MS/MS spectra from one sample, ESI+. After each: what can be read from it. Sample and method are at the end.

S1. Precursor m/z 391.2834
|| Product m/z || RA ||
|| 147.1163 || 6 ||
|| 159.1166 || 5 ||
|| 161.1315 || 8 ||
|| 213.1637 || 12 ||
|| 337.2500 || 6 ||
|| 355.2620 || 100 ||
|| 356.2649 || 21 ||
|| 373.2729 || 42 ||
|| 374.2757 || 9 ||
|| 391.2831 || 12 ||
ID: Putatively cholic acid (C24H40O5, [M+H-H2O]+): CC12C(O)CC3C(C(O)CC4CC(O)CCC43C)C1CCC2C(C)CCC(=O)O Ambiguous: CC(CCC(=O)O)C1CCC2(O)C3C(O)CC4CC(O)CCC4(C)C3CCC12C fits too. Elutes at 340 s.
Peaks:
147.1163: C11H15+
159.1166: C12H15+
161.1315: C12H17+
213.1637: C16H21+
337.2500: C24H33O+
355.2620: C24H35O2+
373.2729: C24H37O3+
391.2831: C24H39O4+ (precursor)

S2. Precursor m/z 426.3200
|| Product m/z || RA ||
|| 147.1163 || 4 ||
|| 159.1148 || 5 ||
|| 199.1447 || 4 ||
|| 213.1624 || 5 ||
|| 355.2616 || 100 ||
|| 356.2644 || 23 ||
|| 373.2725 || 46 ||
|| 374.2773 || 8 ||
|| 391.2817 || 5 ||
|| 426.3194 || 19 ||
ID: Level 2: cholic acid | C24H40O5 | [M+NH4]+ | CC(CCC(=O)O)C1CCC2C3C(O)CC4CC(O)CCC4(C)C3CC(O)C12C. Elutes at 342 s.
Peaks:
147.1163: C11H15+
213.1624: C16H21+
355.2616: C24H35O2+
373.2725: C24H37O3+
391.2817: C24H39O4+
426.3194: C24H44NO5+ (precursor)

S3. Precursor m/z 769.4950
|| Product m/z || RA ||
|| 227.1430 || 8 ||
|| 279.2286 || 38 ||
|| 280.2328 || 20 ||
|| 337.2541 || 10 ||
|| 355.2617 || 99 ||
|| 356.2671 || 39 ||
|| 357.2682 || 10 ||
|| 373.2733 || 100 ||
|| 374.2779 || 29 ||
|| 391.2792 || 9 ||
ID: No annotation. Elutes at 344 s.

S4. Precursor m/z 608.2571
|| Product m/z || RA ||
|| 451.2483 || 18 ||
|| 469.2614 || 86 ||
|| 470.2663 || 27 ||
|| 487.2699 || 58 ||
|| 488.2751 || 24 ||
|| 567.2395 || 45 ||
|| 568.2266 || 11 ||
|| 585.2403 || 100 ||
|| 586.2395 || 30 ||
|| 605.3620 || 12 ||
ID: No annotation. Elutes at 346 s.

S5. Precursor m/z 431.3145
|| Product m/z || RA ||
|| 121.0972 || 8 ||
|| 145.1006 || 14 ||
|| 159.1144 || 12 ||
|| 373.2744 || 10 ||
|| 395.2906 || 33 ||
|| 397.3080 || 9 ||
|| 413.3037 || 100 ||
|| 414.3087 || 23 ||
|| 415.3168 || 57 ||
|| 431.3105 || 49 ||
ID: Ion formula C27H43O4+; adduct and structure open. Elutes at 347 s.
Peaks:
145.1006: C11H13+
373.2744: C24H37O3+
395.2906: C27H39O2+
413.3037: C27H41O3+

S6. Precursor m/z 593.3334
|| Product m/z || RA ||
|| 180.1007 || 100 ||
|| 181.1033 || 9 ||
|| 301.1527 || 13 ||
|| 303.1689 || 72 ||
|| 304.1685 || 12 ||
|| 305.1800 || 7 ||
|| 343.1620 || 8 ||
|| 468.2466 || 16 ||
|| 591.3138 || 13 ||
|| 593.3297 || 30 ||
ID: C33H45N4O6+; most likely C33H44N4O6 as [M+H]+. No structure assigned. Likely class: Tetrapyrroles and derivatives. Elutes at 350 s.
Candidates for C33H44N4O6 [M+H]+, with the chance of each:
Urobilinogen, CCC1=C(C)C(Cc2[nH]c(Cc3[nH]c(CC4NC(=O)C(C)=C4CC)c(C)c3CCC(=O)O)c(CCC(=O)O)c2C)NC1=O, p=47%
CCC1=C(C)C(Cc2[nH]c(Cc3[nH]c(CC4NC(=O)C(CC)=C4C)c(C)c3CCC(=O)O)c(CCC(=O)O)c2C)NC1=O, p=14%
none of these, p=39%
Peaks:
180.1007: C10H14NO2+
301.1527: C17H21N2O3+
303.1689: C17H23N2O3+
304.1685: C21H22NO+
305.1800: C12H25N4O5+
468.2466: C26H34N3O5+
593.3297: C33H45N4O6+ (precursor)

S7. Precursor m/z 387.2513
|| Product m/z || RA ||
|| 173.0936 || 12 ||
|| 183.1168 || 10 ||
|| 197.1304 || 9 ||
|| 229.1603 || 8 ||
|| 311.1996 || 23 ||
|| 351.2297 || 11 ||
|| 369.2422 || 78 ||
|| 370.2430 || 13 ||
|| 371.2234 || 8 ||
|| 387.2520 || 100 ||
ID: Ion formula C24H35O4+; adduct and structure open. Elutes at 351 s.
Peaks:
183.1168: C14H15+
311.1996: C21H27O2+
351.2297: C24H31O2+
369.2422: C24H33O3+
371.2234: C23H31O4+
387.2520: C24H35O4+ (precursor)

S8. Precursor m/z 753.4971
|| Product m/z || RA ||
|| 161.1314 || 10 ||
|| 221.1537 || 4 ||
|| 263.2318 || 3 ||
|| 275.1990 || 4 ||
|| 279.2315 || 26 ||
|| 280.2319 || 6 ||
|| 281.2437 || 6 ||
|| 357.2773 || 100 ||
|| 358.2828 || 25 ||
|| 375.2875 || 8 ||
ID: No annotation. Elutes at 354 s.

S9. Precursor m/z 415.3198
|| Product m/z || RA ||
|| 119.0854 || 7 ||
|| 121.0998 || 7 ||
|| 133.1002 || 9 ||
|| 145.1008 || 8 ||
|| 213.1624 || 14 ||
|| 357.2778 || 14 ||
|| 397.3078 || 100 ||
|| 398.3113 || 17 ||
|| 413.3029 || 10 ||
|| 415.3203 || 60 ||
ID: Ion formula C27H43O3+; adduct and structure open. Likely class: Steroids and steroid derivatives. Elutes at 355 s.
Peaks:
119.0854: C9H11+
121.0998: C9H13+
133.1002: C10H13+
145.1008: C11H13+
213.1624: C16H21+
357.2778: C24H37O2+
397.3078: C27H41O2+
415.3203: C27H43O3+ (precursor)

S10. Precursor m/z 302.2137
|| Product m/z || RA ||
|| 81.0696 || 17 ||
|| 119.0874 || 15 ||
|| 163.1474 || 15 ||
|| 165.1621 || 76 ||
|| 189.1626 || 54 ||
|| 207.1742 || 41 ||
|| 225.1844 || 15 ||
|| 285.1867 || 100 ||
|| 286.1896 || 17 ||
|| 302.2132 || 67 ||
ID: Ion formula C16H32NO2S+; adduct and structure open. Elutes at 356 s.
Peaks:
81.0696: C6H9+
163.1474: C12H19+
189.1626: C14H21+
207.1742: C14H23O+
225.1844: C14H25O2+
285.1867: C16H29O2S+
302.2132: C16H32NO2S+ (precursor)

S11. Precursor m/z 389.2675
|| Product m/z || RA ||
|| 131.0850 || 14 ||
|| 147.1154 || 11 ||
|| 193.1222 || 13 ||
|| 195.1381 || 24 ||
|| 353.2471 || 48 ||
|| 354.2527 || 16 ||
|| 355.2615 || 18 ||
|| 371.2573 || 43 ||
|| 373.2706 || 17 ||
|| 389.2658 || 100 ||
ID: Ion formula C24H37O4+; adduct and structure open. Likely class: Steroids and steroid derivatives. Elutes at 357 s.
Peaks:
131.0850: C10H11+
147.1154: C11H15+
193.1222: C12H17O2+
195.1381: C12H19O2+
353.2471: C24H33O2+
371.2573: C24H35O3+
389.2658: C24H37O4+ (precursor)

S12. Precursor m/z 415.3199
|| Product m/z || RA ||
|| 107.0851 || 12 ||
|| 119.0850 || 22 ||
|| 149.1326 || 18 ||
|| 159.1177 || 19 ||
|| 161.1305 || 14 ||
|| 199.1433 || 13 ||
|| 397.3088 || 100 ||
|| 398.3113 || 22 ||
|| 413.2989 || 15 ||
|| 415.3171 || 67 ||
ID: Ion formula C27H43O3+; adduct and structure open. Elutes at 358 s.
Peaks:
107.0851: C8H11+
119.0850: C9H11+
149.1326: C11H17+
397.3088: C27H41O2+
415.3171: C27H43O3+ (precursor)

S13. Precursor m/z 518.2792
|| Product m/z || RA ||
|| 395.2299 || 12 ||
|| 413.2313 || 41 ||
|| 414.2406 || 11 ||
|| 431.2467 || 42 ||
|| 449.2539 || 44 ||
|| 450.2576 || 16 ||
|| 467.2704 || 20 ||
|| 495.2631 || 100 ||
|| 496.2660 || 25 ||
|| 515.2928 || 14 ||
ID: Not annotated. Elutes at 361 s.

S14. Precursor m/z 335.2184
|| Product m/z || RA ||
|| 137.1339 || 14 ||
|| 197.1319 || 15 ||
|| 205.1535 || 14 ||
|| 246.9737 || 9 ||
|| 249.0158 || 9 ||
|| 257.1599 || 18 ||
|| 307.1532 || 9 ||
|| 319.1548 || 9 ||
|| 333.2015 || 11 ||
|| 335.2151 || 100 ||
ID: No confident match or formula. Elutes at 373 s.

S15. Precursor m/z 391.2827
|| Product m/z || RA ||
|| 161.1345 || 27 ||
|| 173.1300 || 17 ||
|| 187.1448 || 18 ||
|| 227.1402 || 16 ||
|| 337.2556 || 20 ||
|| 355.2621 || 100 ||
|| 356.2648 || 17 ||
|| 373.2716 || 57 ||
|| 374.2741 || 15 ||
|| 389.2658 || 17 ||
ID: Ion formula C24H39O4+; adduct and structure open. Likely class: Steroids and steroid derivatives. Elutes at 374 s.
Peaks:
355.2621: C24H35O2+
373.2716: C24H37O3+

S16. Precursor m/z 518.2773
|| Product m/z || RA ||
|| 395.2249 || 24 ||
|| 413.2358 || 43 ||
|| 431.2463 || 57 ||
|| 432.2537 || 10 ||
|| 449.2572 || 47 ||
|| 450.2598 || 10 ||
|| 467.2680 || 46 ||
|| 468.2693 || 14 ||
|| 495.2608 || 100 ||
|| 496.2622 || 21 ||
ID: No confident match or formula. Elutes at 374 s.

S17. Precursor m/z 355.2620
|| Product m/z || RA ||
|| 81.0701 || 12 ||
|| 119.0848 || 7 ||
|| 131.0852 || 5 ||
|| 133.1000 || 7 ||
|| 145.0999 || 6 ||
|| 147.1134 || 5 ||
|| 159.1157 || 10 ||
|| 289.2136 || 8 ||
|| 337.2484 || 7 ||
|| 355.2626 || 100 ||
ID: Ion formula C24H35O2+; adduct and structure open. Likely class: Steroids and steroid derivatives. Elutes at 391 s.
Peaks:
81.0701: C6H9+
119.0848: C9H11+
131.0852: C10H11+
133.1000: C10H13+
145.0999: C11H13+
159.1157: C12H15+
289.2136: C19H29O2+
355.2626: C24H35O2+ (precursor)

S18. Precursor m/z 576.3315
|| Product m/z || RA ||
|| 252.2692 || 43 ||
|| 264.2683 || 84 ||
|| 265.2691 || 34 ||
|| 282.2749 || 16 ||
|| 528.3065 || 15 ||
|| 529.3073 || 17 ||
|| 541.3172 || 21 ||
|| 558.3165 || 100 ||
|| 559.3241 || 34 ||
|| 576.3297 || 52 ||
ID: Not annotated. Elutes at 394 s.

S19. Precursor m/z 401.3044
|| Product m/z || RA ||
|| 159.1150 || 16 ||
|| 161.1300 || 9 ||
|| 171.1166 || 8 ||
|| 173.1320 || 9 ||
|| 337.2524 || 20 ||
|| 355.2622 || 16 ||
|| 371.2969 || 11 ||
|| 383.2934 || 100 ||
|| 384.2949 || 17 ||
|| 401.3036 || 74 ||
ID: Ion formula C26H41O3+; adduct and structure open. Likely class: Steroids and steroid derivatives. Elutes at 394 s.
Peaks:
171.1166: C13H15+
173.1320: C13H17+
337.2524: C24H33O+
355.2622: C24H35O2+
383.2934: C26H39O2+
401.3036: C26H41O3+ (precursor)

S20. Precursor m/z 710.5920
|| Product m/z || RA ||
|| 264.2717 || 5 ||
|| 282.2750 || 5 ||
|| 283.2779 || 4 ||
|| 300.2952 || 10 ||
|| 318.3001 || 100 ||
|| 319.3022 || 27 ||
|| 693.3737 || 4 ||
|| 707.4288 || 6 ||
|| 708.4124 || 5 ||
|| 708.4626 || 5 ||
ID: Not annotated. Elutes at 401 s.

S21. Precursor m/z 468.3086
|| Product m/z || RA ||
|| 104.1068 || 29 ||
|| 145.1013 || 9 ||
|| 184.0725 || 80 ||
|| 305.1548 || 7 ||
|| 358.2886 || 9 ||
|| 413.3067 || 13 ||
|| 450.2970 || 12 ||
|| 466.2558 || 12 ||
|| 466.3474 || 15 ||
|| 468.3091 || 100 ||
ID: Level 3: LPC 14:0 | C22H46NO7P | [M+H]+. Elutes at 404 s.
Peaks:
104.1068: C5H14NO+
145.1013: C11H13+
184.0725: C5H15NO4P+
450.2970: C22H45NO6P+
468.3091: C22H47NO7P+ (precursor)

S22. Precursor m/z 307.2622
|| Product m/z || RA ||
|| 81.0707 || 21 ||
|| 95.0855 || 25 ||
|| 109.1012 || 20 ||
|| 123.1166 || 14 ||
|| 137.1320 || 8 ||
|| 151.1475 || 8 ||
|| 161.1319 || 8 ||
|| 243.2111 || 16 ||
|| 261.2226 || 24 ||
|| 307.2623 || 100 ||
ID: Ion formula C20H35O2+; adduct and structure open. Likely class: Fatty Acyls. Elutes at 413 s.
Peaks:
81.0707: C6H9+
95.0855: C7H11+
109.1012: C8H13+
123.1166: C9H15+
137.1320: C10H17+
151.1475: C11H19+
161.1319: C12H17+
243.2111: C18H27+
261.2226: C18H29O+
307.2623: C20H35O2+ (precursor)

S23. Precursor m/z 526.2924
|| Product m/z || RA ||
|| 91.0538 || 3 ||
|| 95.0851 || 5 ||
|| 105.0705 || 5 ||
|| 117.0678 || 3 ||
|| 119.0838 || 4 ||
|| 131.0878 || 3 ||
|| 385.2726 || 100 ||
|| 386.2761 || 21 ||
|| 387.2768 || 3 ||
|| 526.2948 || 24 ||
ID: [M+H]+ of LPE 22:6, C27H44NO7P (rule-based lipid annotation). Elutes at 430 s.
Peaks:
95.0851: C7H11+
105.0705: C8H9+
385.2726: C25H37O3+
526.2948: C27H45NO7P+ (precursor)

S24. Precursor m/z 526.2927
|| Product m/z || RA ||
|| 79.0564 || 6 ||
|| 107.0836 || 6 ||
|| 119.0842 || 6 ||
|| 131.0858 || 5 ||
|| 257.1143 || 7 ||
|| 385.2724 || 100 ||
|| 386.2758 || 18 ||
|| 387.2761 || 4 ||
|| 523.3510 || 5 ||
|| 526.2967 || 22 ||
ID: Level 3: LPE 22:6 | C27H44NO7P | [M+H]+. Elutes at 430 s.
Peaks:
119.0842: C9H11+
131.0858: C10H11+
257.1143: C9H22O6P+
385.2724: C25H37O3+
526.2967: C27H45NO7P+ (precursor)

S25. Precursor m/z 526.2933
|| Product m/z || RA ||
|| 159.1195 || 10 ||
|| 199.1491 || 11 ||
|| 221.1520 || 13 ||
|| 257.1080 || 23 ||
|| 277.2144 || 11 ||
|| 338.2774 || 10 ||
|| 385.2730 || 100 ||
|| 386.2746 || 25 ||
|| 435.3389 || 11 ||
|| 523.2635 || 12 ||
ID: Fragments are those of a lysophosphatidylethanolamine. Mass fits LPE 22:6, C27H44NO7P, as [M+H]+. Elutes at 432 s.
Peaks:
199.1491: C15H19+
221.1520: C14H21O2+
277.2144: C18H29O2+
385.2730: C25H37O3+

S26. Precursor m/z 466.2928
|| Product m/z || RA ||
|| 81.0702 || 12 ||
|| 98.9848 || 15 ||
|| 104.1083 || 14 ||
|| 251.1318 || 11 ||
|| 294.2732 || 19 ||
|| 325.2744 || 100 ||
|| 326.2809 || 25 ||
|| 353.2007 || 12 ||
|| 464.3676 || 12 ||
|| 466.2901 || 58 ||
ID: lysophosphatidylethanolamine; LPE 17:1; C22H44NO7P; [M+H]+. Elutes at 436 s.
Peaks:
81.0702: C6H9+
98.9848: H4O4P+
325.2744: C20H37O3+
466.2901: C22H45NO7P+ (precursor)

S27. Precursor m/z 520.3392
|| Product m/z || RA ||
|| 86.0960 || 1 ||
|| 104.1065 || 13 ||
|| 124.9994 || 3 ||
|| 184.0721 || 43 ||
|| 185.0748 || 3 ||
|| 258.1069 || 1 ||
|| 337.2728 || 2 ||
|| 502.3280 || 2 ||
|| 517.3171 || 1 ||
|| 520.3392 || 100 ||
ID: Level 3: LPC 18:2 | C26H50NO7P | [M+H]+. Elutes at 438 s.
Peaks:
104.1065: C5H14NO+
124.9994: C2H6O4P+
184.0721: C5H15NO4P+
502.3280: C26H49NO6P+
520.3392: C26H51NO7P+ (precursor)

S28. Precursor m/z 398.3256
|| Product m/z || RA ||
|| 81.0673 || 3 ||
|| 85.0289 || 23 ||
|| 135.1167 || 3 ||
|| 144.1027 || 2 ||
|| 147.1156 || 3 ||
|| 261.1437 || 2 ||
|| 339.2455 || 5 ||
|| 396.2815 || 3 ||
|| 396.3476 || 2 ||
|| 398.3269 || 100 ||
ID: Ion formula C23H44NO4+; adduct and structure open. Likely class: Fatty Acyls. Elutes at 440 s.
Peaks:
85.0289: C4H5O2+
135.1167: C10H15+
144.1027: C7H14NO2+
147.1156: C11H15+
398.3269: C23H44NO4+ (precursor)

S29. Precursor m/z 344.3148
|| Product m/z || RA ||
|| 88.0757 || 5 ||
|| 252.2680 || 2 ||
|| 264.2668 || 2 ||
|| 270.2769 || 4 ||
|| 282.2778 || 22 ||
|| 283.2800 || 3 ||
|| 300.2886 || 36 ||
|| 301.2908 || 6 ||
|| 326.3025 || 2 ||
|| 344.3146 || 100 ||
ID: C20H42NO3+; most likely C20H41NO3 as [M+H]+. No structure assigned. Elutes at 441 s.
Candidates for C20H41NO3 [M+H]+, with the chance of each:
4-(hydroxymethyl)-2-methyl-6-tetradecyl-1,3-oxazinan-5-ol, CCCCCCCCCCCCCCC1OC(C)NC(CO)C1O, p=10%
none of these, p=90%
Peaks:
88.0757: C4H10NO+
252.2680: C17H34N+
264.2668: C18H34N+
270.2769: C17H36NO+
282.2778: C18H36NO+
300.2886: C18H38NO2+
326.3025: C20H40NO2+
344.3146: C20H42NO3+ (precursor)

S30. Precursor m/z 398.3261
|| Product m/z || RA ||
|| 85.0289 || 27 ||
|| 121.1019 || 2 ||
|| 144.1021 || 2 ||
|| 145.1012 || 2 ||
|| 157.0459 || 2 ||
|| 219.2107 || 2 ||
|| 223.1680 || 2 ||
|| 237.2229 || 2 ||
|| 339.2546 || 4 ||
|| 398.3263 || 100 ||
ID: Level 3: CAR 16:1 | C23H43NO4 | [M+H]+. Elutes at 442 s.
Peaks:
85.0289: C4H5O2+
121.1019: C9H13+
144.1021: C7H14NO2+
145.1012: C11H13+
219.2107: C16H27+
223.1680: C14H23O2+
339.2546: C20H35O4+
398.3263: C23H44NO4+ (precursor)

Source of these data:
Organism: Mus musculus
Instrument: maXis
Sample: health: NASH, obesity, HCC; material: feces; genotype: wild type; antibiotics: none; strain: C57Bl/6; treatment: high-fat diet; extract: ethanol-water (9:1); method: reverse phase C18, ESI positive, maXis Impact HD; time: 11 months
Dataset: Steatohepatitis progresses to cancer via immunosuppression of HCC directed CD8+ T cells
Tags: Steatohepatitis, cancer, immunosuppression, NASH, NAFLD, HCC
